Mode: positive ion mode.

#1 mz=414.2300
strong (>30%): 119.0855 [C9H11+]
medium (5-30%): 107.0855 [C8H11+] 135.0803 [C9H11O+]
weak (<5%): 120.0887 129.0544
Assignment: Likely formula C24H28O5 ([M+NH4]+, ion C24H32NO5+). Confidence 0.93. Elutes at 388 s.

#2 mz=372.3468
strong (>30%): 69.0701 [C5H9+] 71.0857 [C5H11+] 81.0700 [C6H9+] 83.0856 [C6H11+] 95.0854 [C7H11+] 97.1011 [C7H13+] 109.1013 [C8H13+]
medium (5-30%): 55.0547 [C4H7+] 67.0546 [C5H7+] 111.1168 [C8H15+]
Assignment: The ion is C22H46NO3+. Confidence 0.99. Elutes at 396 s.

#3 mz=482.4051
strong (>30%): 57.0703 [C4H9+] 71.0858 [C5H11+] 89.0597 133.0858 283.1743 [C12H27O7+ loss of C13H29N]
medium (5-30%): 59.0495 [C3H7O+] 85.1015 [C6H13+] 177.1123 395.2135 465.3784 [C25H53O7+ loss of NH3]
Assignment: Likely formula C25H52O7 ([M+NH4]+, ion C25H56NO7+). Class: Organooxygen compounds. Confidence 0.97. Elutes at 409 s.
Chance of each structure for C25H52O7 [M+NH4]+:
CCCCCCCCCCCCCOCCOCCOCCOCCOCCOCCO (30%)
CC(C)CCCCCCCCCCOCCOCCOCCOCCOCCOCCO (11%)
other (59%)

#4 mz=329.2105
strong (>30%): 187.1117 [C13H15O+ loss of C8H14O2]
medium (5-30%): 188.1148 199.1116 [C14H15O+ loss of C7H14O2] 213.1270 [C15H17O+ loss of C6H12O2] 227.1428 [C16H19O+ loss of C5H10O2] 269.1898 [C19H25O+ loss of C2H4O2] 329.2105 [precursor]
weak (<5%): 171.0803 [C12H11O+ loss of C9H18O2]
Assignment: The ion is C21H29O3+. Class: Prenol lipids. Confidence 1.00. Elutes at 414 s.

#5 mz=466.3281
strong (>30%): 294.3143 [C20H40N+ loss of C3H9O6P] 312.3254 [C20H42NO+ loss of C3H7O5P]
medium (5-30%): 61.9826 77.9318 92.8588 448.3141 466.3284 [precursor]
Assignment: Likely formula C23H48NO6P ([M+H]+, ion C23H49NO6P+). Class: Glycerophospholipids. Confidence 0.95. Elutes at 419 s.

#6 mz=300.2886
strong (>30%): 62.0604 [C2H8NO+]
medium (5-30%): 57.0704 [C4H9+] 69.0702 [C5H9+] 81.0699 [C6H9+] 83.0856 [C6H11+] 85.1010 [C6H13+] 95.0853 [C7H11+] 97.1013 [C7H13+] 283.2622 [C18H35O2+ loss of NH3] 300.2882 [precursor]
Assignment: C18H37NO2, seen as [M+H]+. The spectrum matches Palmitoylethanolamide, CCCCCCCCCCCCCCCC(=O)NCCO (MSI level 2). In shorthand, NAE 16:0. The spectrum does not place double bonds or branches. Compound class: Organic acids and derivatives > Carboximidic acids and derivatives. Elutes at 431 s.

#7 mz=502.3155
strong (>30%): 133.1011 [C10H13+]
medium (5-30%): 85.0649 [C5H9O+] 91.0542 [C7H7+] 111.0803 127.0752 134.1042 149.0962 [C10H13O+] 153.0915 [C9H13O2+] 171.1018 [C9H15O3+] 189.1124 [C9H17O4+]
Assignment: Level 3: C29H40O6 | [M+NH4]+ | CCCc1ccc(C2OC(C(O)CO)C3OC(c4ccc(CCC)cc4)OC(CCC)C3O2)cc1 or isomer. (Benzenoids > Benzene and substituted derivatives). Elutes at 436 s.

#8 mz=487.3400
strong (>30%): 469.3301 [C30H45O4+ loss of H2O]
medium (5-30%): 87.0199 121.0651 [C8H9O+] 423.3269 [C29H43O2+ loss of CH2O2 + H2O] 470.3372 [C30H46O4+•]
weak (<5%): 51.9033
Assignment: Best ion formula, uncertain: C30H47O5+. Confidence 0.78. Elutes at 440 s.
Chance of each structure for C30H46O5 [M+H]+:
Quillaic acid, CC1(C)CCC2(C(=O)O)C(O)CC3(C)C(=CCC4C5(C)CCC(O)C(C)(C=O)C5CCC43C)C2C1 (16%)
other (84%)

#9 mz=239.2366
strong (>30%): 57.0703 [C4H9+ loss of C12H22O] 67.0545 [C5H7+ loss of C11H24O] 71.0858 [C5H11+ loss of C11H20O] 81.0700 [C6H9+ loss of C10H22O] 85.1012 [C6H13+ loss of C10H18O] 95.0855 [C7H11+ loss of C9H20O] 109.1012 [C8H13+ loss of C8H18O]
medium (5-30%): 69.0704 [C5H9+ loss of C11H22O] 83.0856 [C6H11+ loss of C10H20O] 89.0596
Assignment: The ion is C16H31O+. Class: Fatty Acyls. Confidence 1.00. Elutes at 455 s.

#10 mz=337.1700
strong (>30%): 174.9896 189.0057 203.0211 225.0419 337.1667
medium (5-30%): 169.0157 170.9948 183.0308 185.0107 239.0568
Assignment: Not annotated. Elutes at 464 s.

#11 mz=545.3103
strong (>30%): 107.0490 [C7H7O+] 163.1117 [C11H15O+] 267.1222 [C14H19O5+] 323.1845 [C18H27O5+]
medium (5-30%): 83.0492 [C5H7O+] 101.0597 [C5H9O2+] 149.0597 [C9H9O2+] 415.1752 [C23H27O7+ loss of C8H18O] 471.2381 [C27H35O7+ loss of C4H10O] 527.2991 [C31H43O7+ loss of H2O]
Assignment: The ion is C31H45O8+. Class: Benzene and substituted derivatives. Confidence 1.00. Elutes at 466 s.

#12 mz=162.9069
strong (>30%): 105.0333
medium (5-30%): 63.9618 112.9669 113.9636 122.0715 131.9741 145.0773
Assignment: Unknown. Elutes at 475 s.

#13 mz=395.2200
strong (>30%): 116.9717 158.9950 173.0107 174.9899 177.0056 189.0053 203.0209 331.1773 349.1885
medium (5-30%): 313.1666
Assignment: No annotation. Elutes at 484 s.

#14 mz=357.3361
strong (>30%): 57.0703 [C4H9+] 69.0701 [C5H9+] 71.0858 [C5H11+] 81.0700 [C6H9+] 83.0856 [C6H11+] 85.1012 [C6H13+] 95.0854 [C7H11+] 97.1012 [C7H13+] 121.1012 [C9H13+] 135.1165 [C10H15+]
Assignment: Level 3: related to the [M+H]+ ion of 16-hydroxypalmitic acid, O=C(O)CCCCCCCCCCCCCCCO, with +C6H12 (+84.0939 Da). So [M+H]+ of C22H44O3. Most simply C6H12 more (longer chain), position undetermined. The scaffold is a hypothesis. Elutes at 488 s.

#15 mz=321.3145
strong (>30%): 69.0701 [C5H9+] 81.0699 [C6H9+] 83.0856 [C6H11+] 95.0854 [C7H11+] 97.1011 [C7H13+] 109.1012 [C8H13+] 111.1165 [C8H15+] 303.3038 [C22H39+ loss of H2O] 321.3155 [precursor]
medium (5-30%): 67.0545 [C5H7+]
Assignment: The ion is C22H41O+. Class: Fatty Acyls. Confidence 1.00. Elutes at 488 s.

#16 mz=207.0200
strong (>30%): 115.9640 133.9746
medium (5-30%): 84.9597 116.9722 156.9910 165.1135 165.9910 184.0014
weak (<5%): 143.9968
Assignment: No annotation. Elutes at 498 s.

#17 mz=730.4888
strong (>30%): 163.1116 [C11H15O+] 323.1484 [C17H23O6+] 379.2116 [C21H31O6+] 471.1955
medium (5-30%): 83.0494 [C5H7O+] 107.0491 [C7H7O+] 219.1749 [C15H23O+] 415.1772 [C23H27O7+] 489.2119 [C26H33O9+] 527.2651
Assignment: Likely formula C42H64O9 ([M+NH4]+, ion C42H68NO9+). Class: Benzene and substituted derivatives. Confidence 0.90. Elutes at 499 s.
Chance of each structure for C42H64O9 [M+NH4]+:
CCC(=O)OCC(CO)(COC(=O)CCc1cc(C(C)(C)C)c(O)c(C(C)(C)C)c1)COC(=O)CCc1cc(C(C)(C)C)c(O)c(C(C)(C)C)c1 (in silico) (12%)
CC(C)(C)c1cc(CCC(=O)OCC(CO)(COCC2CO2)COC(=O)CCc2cc(C(C)(C)C)c(O)c(C(C)(C)C)c2)cc(C(C)(C)C)c1O (in silico) (8%)
other (80%)

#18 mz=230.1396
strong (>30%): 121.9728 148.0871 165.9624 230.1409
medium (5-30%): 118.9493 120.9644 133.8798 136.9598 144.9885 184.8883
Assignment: No annotation. Elutes at 525 s.

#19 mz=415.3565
strong (>30%): 415.3564 [precursor]
medium (5-30%): 71.0860 [C5H11+] 81.0699 [C6H9+] 83.0856 [C6H11+] 95.0855 [C7H11+] 109.1012 [C8H13+] 119.0855 [C9H11+]
weak (<5%): 114.1226 121.1006 [C9H13+] 397.3459 [C28H45O+ loss of H2O]
Assignment: The ion is C28H47O2+. Class: Steroids and steroid derivatives. Confidence 1.00. Elutes at 532 s.

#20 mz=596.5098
strong (>30%): 89.0598 133.0858
medium (5-30%): 57.0704 [C4H9+] 71.0859 [C5H11+] 85.1013 [C6H13+] 177.1124
weak (<5%): 87.0444 [C4H7O2+] 99.1171 [C7H15+] 310.8106 447.3469
Assignment: Likely formula C32H66O8 ([M+NH4]+, ion C32H70NO8+). Class: Organooxygen compounds. Confidence 0.97. Elutes at 539 s.
Chance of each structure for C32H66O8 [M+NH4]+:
CCCCCCCCCCCCCCCCCCOCCOCCOCCOCCOCCOCCOCCO (51%)
other (49%)

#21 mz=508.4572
strong (>30%): 89.0598 133.0859
medium (5-30%): 57.0704 [C4H9+] 71.0857 [C5H11+] 85.1014 [C6H13+] 177.1125 239.1496 [C10H23O6+] 491.4296 [C28H59O6+ loss of NH3]
weak (<5%): 97.1013
Assignment: Likely formula C28H58O6 ([M+NH4]+, ion C28H62NO6+). Class: Organooxygen compounds. Confidence 0.92. Elutes at 542 s.
Chance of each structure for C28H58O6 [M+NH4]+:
2-[2-[2-[2-(2-octadecoxyethoxy)ethoxy]ethoxy]ethoxy]ethanol, CCCCCCCCCCCCCCCCCCOCCOCCOCCOCCOCCO (49%)
other (51%)

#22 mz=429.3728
strong (>30%): 429.3731 [precursor]
medium (5-30%): 81.0701 [C6H9+] 95.0856 [C7H11+] 175.1118 [C12H15O+] 411.3623 [C29H47O+ loss of H2O]
weak (<5%): 107.0856 [C8H11+] 109.1010 [C8H13+] 133.1009 [C10H13+] 147.1170 [C11H15+] 159.1181
Assignment: Likely formula C29H48O2 ([M+H]+, ion C29H49O2+). Class: Steroids and steroid derivatives. Confidence 0.92. Elutes at 546 s.
Chance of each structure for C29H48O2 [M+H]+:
CCC(CCC(C)C1CCC2C3C(=O)C=C4CC(O)CCC4(C)C3CCC12C)C(C)C (46%)
Stigmastane-3,6-dione, CCC(CCC(C)C1CCC2C3CC(=O)C4CC(=O)CCC4(C)C3CCC12C)C(C)C (8%)
CCC(CCC(C)C1CCC2C3C(C=O)=C4CC(O)CCC4(C)C3CCC12C)C(C)C (4%)
CCC(CCC(C)C1CCC2C3C(=O)C(=O)C4CCCCC4(C)C3CCC12C)C(C)C (3%)
other (39%)

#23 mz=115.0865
strong (>30%): 56.0499 [C3H6N+ loss of C2H5NO] 59.0607 [C2H7N2+ loss of C3H4O] 70.0654 [C4H8N+ loss of CH3NO] 73.0762 [C3H9N2+ loss of C2H2O]
medium (5-30%): 72.0811 [C4H10N+ loss of HNCO] 74.0602 [C3H8NO+ loss of C2H3N] 74.0966 84.0638 98.0605 [C5H8NO+ loss of NH3] 115.0867 [precursor]
Assignment: Likely formula C5H10N2O ([M+H]+, ion C5H11N2O+). Confidence 0.74. Elutes at 603 s.
Chance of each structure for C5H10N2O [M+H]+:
N-ethanimidoyl-N-methylacetamide, CC(=N)N(C)C(C)=O (10%)
other (90%)

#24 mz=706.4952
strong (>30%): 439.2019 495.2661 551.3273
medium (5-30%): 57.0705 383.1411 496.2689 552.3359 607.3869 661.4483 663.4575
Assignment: No confident match or formula. Elutes at 610 s.

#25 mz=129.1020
strong (>30%): 70.0654 [C4H8N+ loss of C2H5NO] 87.0917 [C4H11N2+ loss of C2H2O]
medium (5-30%): 59.0607 [C2H7N2+ loss of C4H6O] 74.0967 [C4H12N+ loss of C2HNO] 87.0554 [C3H7N2O+ loss of C3H6] 88.0508 88.0757 [C4H10NO+ loss of C2H3N] 129.1022 [precursor]
weak (<5%): 57.0703 [C4H9+ loss of C2H4N2O] 85.0397
Assignment: Likely formula C6H12N2O ([M+H]+, ion C6H13N2O+). Confidence 0.97. Elutes at 703 s.
Chance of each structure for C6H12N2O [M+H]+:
N-butanimidoylacetamide, CCCC(=N)NC(C)=O (11%)
CCN=C(C)NC(C)=O (in silico) (3%)
other (86%)

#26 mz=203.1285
strong (>30%): 203.1303 [precursor]
medium (5-30%): 122.0712 [C6H8N3+ loss of C5H7N] 146.0720 [C8H8N3+ loss of C3H7N] 162.1020 [C9H12N3+ loss of C2H3N] 162.9075 163.0983 [C8H11N4+ loss of C3H4] 186.1029 [C11H12N3+ loss of NH3] 187.0984 [C10H11N4+ loss of CH4]
weak (<5%): 138.0553 161.0824 [C8H9N4+ loss of C3H6]
Assignment: The ion is C11H15N4+. Confidence 0.93. Elutes at 704 s.

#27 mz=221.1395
strong (>30%): 80.9479 153.9800 162.1024 [C9H12N3+ loss of C2H5NO] 204.1116 221.1403 [precursor]
medium (5-30%): 161.1071 [C10H13N2+ loss of CH4N2O] 163.0864 [C9H11N2O+ loss of C2H6N2] 175.9621 179.1293 [C9H15N4+ loss of C2H2O] 198.9780
Assignment: The ion is C11H17N4O+. This ion alone may not settle the call. Confidence 0.97. Elutes at 706 s.

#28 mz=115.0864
strong (>30%): 56.0499 [C3H6N+ loss of C2H5NO] 59.0608 [C2H7N2+ loss of C3H4O] 73.0763 [C3H9N2+ loss of C2H2O]
medium (5-30%): 57.0340 [C3H5O+ loss of C2H6N2] 70.0654 [C4H8N+ loss of CH3NO] 72.0810 [C4H10N+ loss of HNCO] 74.0602 [C3H8NO+ loss of C2H3N] 74.0966 98.0964 115.0866 [precursor]
Assignment: Likely formula C5H10N2O ([M+H]+, ion C5H11N2O+). Confidence 0.89. Elutes at 706 s.
Chance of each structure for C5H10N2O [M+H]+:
N-(1-aminopropylidene)acetamide, CCC(N)=NC(C)=O (6%)
N-ethanimidoyl-N-methylacetamide, CC(=N)N(C)C(C)=O (5%)
other (89%)

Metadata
Organism: Homo sapiens
Acquired on: Q Exactive
Preparation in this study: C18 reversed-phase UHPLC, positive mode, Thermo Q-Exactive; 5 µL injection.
Method: C18 reversed-phase, positive mode, Q Exactive
Time: 19:00
Study: SEED - - part 1 Jan 2018
Keywords: SEED, Human
Accession: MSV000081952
